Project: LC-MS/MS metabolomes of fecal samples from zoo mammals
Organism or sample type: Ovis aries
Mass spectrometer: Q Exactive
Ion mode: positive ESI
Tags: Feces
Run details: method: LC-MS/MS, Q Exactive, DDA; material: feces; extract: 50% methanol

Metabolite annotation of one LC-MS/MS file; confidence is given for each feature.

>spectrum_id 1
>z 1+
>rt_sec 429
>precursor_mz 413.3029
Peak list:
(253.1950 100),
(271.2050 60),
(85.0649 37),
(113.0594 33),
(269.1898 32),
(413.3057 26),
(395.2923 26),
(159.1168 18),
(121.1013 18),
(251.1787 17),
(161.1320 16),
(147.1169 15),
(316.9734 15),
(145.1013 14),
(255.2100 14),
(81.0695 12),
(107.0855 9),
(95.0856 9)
Composition C27H41O3+; not identified further. Class: Steroids and steroid derivatives.
Peak formulas, by exact mass: m/z 81.0695 C6H9+; m/z 85.0649 C5H9O+; m/z 95.0856 C7H11+; m/z 107.0855 C8H11+; m/z 113.0594 C6H9O2+; m/z 121.1013 C9H13+; m/z 145.1013 C11H13+; m/z 147.1169 C11H15+; m/z 159.1168 C12H15+; m/z 161.1320 C12H17+; m/z 251.1787 C19H23+; m/z 253.1950 C19H25+; m/z 255.2100 C19H27+; m/z 269.1898 C19H25O+; m/z 271.2050 C19H27O+; m/z 413.3057 C27H41O3+ precursor

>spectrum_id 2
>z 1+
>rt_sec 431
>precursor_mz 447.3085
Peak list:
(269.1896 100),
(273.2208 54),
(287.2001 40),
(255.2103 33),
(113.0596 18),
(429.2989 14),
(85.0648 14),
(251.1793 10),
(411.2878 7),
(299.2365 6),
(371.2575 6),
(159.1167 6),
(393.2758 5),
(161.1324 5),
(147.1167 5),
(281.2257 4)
Composition C27H43O5+; not identified further.
Peak formulas, by exact mass: m/z 85.0648 C5H9O+; m/z 113.0596 C6H9O2+; m/z 147.1167 C11H15+; m/z 159.1167 C12H15+; m/z 161.1324 C12H17+; m/z 255.2103 C19H27+; m/z 269.1896 C19H25O+; m/z 273.2208 C19H29O+; m/z 281.2257 C21H29+; m/z 287.2001 C19H27O2+; m/z 299.2365 C21H31O+; m/z 371.2575 C24H35O3+; m/z 411.2878 C27H39O3+; m/z 429.2989 C27H41O4+

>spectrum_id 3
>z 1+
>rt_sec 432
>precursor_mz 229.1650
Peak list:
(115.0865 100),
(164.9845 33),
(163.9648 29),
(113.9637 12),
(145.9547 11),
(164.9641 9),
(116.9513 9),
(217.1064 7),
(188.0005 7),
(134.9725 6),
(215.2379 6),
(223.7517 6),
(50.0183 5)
Composition C10H21N4O2+; not identified further.
Peak formulas, by exact mass: m/z 115.0865 C5H11N2O+

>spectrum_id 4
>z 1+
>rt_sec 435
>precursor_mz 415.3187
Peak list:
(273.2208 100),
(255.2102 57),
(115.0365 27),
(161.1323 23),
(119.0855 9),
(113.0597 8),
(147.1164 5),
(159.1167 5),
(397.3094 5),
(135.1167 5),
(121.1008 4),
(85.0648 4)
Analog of Tigogenin (CC1CCC2(OC1)OC1CC3C4CCC5CC(O)CCC5(C)C4CCC3(C)C1C2C); mass difference -2.0157, -H2. Formula C27H42O3, [M+H]+. The scaffold is a hypothesis.
Peak formulas, by exact mass: m/z 119.0855 C9H11+; m/z 121.1008 C9H13+; m/z 135.1167 C10H15+; m/z 147.1164 C11H15+; m/z 159.1167 C12H15+; m/z 161.1323 C12H17+; m/z 255.2102 C19H27+; m/z 273.2208 C19H29O+

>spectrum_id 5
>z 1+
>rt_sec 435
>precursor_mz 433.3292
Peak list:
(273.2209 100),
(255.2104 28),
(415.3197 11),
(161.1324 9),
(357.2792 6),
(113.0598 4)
Composition C27H45O4+; not identified further.
Peak formulas, by exact mass: m/z 113.0598 C6H9O2+; m/z 161.1324 C12H17+; m/z 255.2104 C19H27+; m/z 273.2209 C19H29O+; m/z 357.2792 C24H37O2+; m/z 415.3197 C27H43O3+
